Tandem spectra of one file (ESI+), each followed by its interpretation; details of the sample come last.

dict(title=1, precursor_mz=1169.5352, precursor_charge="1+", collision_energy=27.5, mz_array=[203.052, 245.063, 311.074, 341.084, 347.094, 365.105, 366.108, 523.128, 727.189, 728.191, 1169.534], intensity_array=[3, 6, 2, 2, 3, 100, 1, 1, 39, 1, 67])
Fragments: 727.189 C26H40NaO22+, 365.105 C12H22NaO11+, 245.063 C8H14NaO7+. C55H86NaO25+; most likely C55H86O25 as [M+Na]+. No structure assigned.
Structure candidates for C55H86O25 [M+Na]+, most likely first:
45% Camellioside B, CC(=O)OC1C(CO)OC(OC2C(OC3CCC4(C)C(CCC5(C)C4CC=C4C6CC(C)(C)CCC6(O)C(=O)CC45C)C3(C)C)OC(C(=O)O)C(O)C2OC2OC(CO)C(O)C(O)C2OC2OC(CO)C(O)C(O)C2O)C(O)C1O
9% Camellidin I, CC(=O)OC12CC(C)(C)CCC1C(=O)CC1(C)C2=CCC2C3(C)CCC(OC4OC(C(=O)O)C(OC5OC(CO)C(O)C(O)C5OC5OC(CO)C(O)C(O)C5O)C(O)C4OC4OC(CO)C(O)C(O)C4O)C(C)(C)C3CCC21C
5% CC(=O)OC12CC(C)(C)CCC1C(=O)CC1(C)C2=CCC2C3(C)CCC(OC4OC(C(=O)O)C(O)C(OC5OC(CO)C(O)C(O)C5OC5OC(CO)C(O)C(O)C5O)C4OC4OC(CO)C(O)C(O)C4O)C(C)(C)C3CCC21C
3% CC(=O)OC12CC(C)(C)CCC1C(=O)CC1(C)C2=CCC2C3(C)CCC(OC4OC(C(=O)O)C(OC5OC(CO)C(OC6OC(CO)C(O)C(O)C6O)C(O)C5O)C(O)C4OC4OC(CO)C(O)C(O)C4O)C(C)(C)C3CCC21C
38% something else

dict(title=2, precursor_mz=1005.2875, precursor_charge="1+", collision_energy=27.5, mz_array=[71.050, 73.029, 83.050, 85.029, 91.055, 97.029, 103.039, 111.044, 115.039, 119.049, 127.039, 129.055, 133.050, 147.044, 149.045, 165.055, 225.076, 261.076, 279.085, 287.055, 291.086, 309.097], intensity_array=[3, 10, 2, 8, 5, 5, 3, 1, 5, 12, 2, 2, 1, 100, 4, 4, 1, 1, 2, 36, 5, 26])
Fragment formulas: 309.097 C15H17O7+, 287.055 C15H11O6+, 147.044 C9H7O2+, 119.049 C8H7O+. Ion formula C46H53O25+; adduct and structure open.

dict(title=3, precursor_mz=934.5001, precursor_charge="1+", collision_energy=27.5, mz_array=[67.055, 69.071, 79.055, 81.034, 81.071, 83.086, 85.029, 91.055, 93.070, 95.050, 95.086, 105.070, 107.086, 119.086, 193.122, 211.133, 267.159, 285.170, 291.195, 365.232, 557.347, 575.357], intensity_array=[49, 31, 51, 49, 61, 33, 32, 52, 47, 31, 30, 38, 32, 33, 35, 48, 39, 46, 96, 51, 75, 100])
Fragment formulas: 575.357 C33H51O8+, 557.347 C33H49O7+, 291.195 C18H27O3+. C45H76NO19+; most likely C45H72O19 as [M+NH4]+. No structure assigned.

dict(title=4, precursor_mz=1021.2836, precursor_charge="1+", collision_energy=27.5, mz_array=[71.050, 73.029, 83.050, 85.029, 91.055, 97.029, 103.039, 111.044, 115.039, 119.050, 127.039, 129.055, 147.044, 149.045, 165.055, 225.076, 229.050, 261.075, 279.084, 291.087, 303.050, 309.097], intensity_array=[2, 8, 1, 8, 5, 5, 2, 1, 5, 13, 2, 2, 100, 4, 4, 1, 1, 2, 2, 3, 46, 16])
Fragment formulas: 309.097 C15H17O7+, 303.050 C15H11O7+, 147.044 C9H7O2+, 119.050 C8H7O+, 97.029 C5H5O2+, 85.029 C4H5O2+. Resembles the [M+H]+ spectrum of Camelliquercetiside A (CC1OC(OCC2OC(Oc3c(-c4ccc(O)c(O)c4)oc4cc(O)cc(O)c4c3=O)C(OC(=O)C=Cc3ccc(O)cc3)C(OC3OCC(O)C(O)C3O)C2O)C(O)C(OC2OC(CO)C(O)C(O)C2O)C1O, m/z 1051.2925); the precursor differs by -CH2O. So [M+H]+ of C46H52O26. The formula is firmer than the structure.

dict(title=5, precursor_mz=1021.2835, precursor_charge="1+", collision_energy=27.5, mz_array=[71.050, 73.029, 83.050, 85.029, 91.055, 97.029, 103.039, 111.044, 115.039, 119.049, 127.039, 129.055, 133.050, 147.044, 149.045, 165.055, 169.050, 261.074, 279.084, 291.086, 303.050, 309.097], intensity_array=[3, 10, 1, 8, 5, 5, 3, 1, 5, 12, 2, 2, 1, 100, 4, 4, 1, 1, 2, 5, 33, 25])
Fragments: 309.097 C15H17O7+, 303.050 C15H11O7+, 147.044 C9H7O2+, 119.049 C8H7O+. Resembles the [M+H]+ spectrum of Camelliquercetiside A (CC1OC(OCC2OC(Oc3c(-c4ccc(O)c(O)c4)oc4cc(O)cc(O)c4c3=O)C(OC(=O)C=Cc3ccc(O)cc3)C(OC3OCC(O)C(O)C3O)C2O)C(O)C(OC2OC(CO)C(O)C(O)C2O)C1O, m/z 1051.2925); the precursor differs by -CH2O. Ion C46H53O26+, neutral C46H52O26. The formula is firmer than the structure.

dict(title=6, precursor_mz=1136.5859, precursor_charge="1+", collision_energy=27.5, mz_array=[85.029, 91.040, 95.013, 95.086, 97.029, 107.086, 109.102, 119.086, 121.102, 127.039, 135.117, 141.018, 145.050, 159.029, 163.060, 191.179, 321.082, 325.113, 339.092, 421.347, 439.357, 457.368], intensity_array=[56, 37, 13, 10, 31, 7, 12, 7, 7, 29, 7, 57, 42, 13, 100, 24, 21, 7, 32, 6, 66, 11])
Fragment formulas: 439.357 C30H47O2+, 163.060 C6H11O5+, 141.018 C6H5O4+, 85.029 C4H5O2+. C54H86O24, [M+NH4]+: CC1(C)CCC2(C(=O)OC3OC(CO)C(O)C(O)C3O)CCC3(C)C(=CCC4C5(C)CCC(OC6OC(C(=O)O)C(OC7OC(CO)C(O)C(O)C7O)C(OC7OC(CO)C(O)C(O)C7O)C6O)C(C)(C)C5CCC43C)C2C1 or an isomer (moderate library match).

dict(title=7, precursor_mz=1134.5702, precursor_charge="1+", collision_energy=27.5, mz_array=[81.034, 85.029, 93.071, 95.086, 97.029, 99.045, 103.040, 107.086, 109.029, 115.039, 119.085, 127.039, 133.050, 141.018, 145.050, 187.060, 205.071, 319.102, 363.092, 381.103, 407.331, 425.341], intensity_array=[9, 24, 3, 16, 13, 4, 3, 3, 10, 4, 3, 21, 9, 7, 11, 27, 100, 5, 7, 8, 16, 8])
Peaks explained: 407.331 C29H43O+, 205.071 C8H13O6+, 187.060 C8H11O5+, 127.039 C6H7O3+, 95.086 C7H11+, 85.029 C4H5O2+. C54H88NO24+; most likely C54H84O24 as [M+NH4]+. No structure assigned.

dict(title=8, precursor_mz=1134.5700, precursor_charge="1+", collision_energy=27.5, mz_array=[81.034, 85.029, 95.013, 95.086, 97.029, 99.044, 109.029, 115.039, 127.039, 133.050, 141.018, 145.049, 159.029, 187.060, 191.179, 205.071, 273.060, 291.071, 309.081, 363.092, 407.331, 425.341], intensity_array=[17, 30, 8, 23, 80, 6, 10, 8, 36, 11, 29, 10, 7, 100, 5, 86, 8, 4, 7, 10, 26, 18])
Assigned ions: 205.071 C8H13O6+, 187.060 C8H11O5+, 97.029 C5H5O2+. C54H88NO24+; most likely C54H84O24 as [M+NH4]+. No structure assigned. Likely class: Prenol lipids.

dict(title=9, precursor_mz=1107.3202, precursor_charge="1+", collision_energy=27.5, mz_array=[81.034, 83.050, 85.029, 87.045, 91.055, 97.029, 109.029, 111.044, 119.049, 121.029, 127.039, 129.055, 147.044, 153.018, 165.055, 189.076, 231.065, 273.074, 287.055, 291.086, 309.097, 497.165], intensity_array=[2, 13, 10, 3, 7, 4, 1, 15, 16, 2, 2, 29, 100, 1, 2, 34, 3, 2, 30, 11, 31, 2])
Peaks explained: 309.097 C15H17O7+, 287.055 C15H11O6+, 189.076 C8H13O5+, 147.044 C9H7O2+, 129.055 C6H9O3+, 119.049 C8H7O+. Ion formula C50H59O28+; adduct and structure open. Likely class: Flavonoids.

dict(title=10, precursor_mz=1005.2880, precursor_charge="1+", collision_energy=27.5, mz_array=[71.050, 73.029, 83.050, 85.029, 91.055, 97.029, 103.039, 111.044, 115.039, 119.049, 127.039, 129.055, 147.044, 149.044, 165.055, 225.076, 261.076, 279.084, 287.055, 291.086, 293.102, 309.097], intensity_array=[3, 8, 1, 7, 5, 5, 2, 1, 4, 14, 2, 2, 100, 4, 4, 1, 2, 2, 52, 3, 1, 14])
Peaks explained: 309.097 C15H17O7+, 287.055 C15H11O6+, 147.044 C9H7O2+, 119.049 C8H7O+, 85.029 C4H5O2+, 73.029 C3H5O2+. Ion formula C46H53O25+; adduct and structure open. Likely class: Flavonoids.

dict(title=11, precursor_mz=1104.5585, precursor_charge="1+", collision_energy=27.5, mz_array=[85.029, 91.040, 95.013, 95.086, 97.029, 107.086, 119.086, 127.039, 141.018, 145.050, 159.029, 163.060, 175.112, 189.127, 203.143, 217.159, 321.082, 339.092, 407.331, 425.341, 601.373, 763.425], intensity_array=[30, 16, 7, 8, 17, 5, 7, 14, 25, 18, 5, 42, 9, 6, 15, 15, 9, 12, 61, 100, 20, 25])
Main product ions: 425.341 C29H45O2+, 407.331 C29H43O+. C53H86NO23+; most likely C53H82O23 as [M+NH4]+. No structure assigned.
Structure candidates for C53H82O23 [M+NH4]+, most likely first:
21% CC1(C)CCC2=C(C1)C1=CCC3C4(C)CCC(OC5OC(C(=O)O)C(O)C(OC6OC(CO)C(O)C(O)C6OC6OC(CO)C(O)C(O)C6O)C5OC5OC(CO)C(O)C(O)C5O)C(C)(C)C4CCC3(C)C1(C)CC2=O
79% something else

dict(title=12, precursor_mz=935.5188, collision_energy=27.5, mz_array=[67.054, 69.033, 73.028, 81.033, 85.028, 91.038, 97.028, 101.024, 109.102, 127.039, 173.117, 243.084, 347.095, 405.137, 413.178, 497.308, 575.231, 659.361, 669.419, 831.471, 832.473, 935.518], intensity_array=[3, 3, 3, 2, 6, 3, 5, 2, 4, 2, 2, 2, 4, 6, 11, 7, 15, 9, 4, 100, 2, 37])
No annotation.

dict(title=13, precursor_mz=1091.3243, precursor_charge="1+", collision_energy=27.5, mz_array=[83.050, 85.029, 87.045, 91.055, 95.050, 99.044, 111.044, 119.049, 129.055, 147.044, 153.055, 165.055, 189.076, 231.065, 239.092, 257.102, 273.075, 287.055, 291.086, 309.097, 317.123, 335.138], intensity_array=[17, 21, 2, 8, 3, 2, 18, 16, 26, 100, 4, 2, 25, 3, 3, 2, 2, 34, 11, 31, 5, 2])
Fragment formulas: 309.097 C15H17O7+, 287.055 C15H11O6+, 147.044 C9H7O2+. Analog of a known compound (CC1OC(OC2C(Oc3c(-c4ccc(O)cc4)oc4cc(OC5OC(CO)C(O)C(OC6OC(CO)C(O)C(O)C6O)C5OC(=O)C=Cc5ccc(O)cc5)cc(O)c4c3=O)OC(CO)C(O)C2O)C(O)C(O)C1O); mass difference +26.0157, +C2H2. So [M+H]+ of C50H58O27. The formula is firmer than the structure.

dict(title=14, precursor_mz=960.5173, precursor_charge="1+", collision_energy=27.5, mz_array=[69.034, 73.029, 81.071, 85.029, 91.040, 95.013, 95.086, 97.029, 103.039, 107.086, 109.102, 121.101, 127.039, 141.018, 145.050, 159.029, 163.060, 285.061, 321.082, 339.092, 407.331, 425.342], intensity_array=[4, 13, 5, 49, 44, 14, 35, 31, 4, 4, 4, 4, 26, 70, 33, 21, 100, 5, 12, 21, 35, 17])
Fragment formulas: 163.060 C6H11O5+, 141.018 C6H5O4+, 91.040 C3H7O3+, 85.029 C4H5O2+. C47H78NO19+; most likely C47H74O19 as [M+NH4]+. No structure assigned.

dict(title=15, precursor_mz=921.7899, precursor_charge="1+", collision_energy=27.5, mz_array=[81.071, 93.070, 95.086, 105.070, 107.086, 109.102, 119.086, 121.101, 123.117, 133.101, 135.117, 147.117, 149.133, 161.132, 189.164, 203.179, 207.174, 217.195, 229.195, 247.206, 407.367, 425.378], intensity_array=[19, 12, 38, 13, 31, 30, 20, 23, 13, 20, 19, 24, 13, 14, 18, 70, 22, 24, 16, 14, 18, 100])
Fragments: 425.378 C30H49O+, 203.179 C15H23+. Ion formula C60H105O6+; adduct and structure open.

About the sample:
Species named by the depositors: Camellia sinensis
Mass spectrometer: Q Exactive
Dataset: Reference metabolome of Camellia sinensis, several tissues, redundant spectra removed
